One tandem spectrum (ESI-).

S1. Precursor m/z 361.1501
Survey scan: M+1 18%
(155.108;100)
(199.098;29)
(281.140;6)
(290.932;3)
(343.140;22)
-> Ion C16H25O9-, likely [M-H]- of C16H26O9; structure open. (p = 0.77). It comes off at 2296 s. Collision energy 35.
Peak formulas, by exact mass: 343.140 C16H23O8- | 281.140 C15H21O5- | 199.098 C10H15O4- | 155.108 C9H15O2-

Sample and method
Listed for the study as a whole: Petroselinum crispum, blank sample
MS platform: LTQ-FT (Thermo Fisher Scientific)
Sample: treatment: cultivation shelf grown; organism: Petroselinum crispum; tissue: root; cultivar: Paramount
Project: LC-MS analysis of parsley
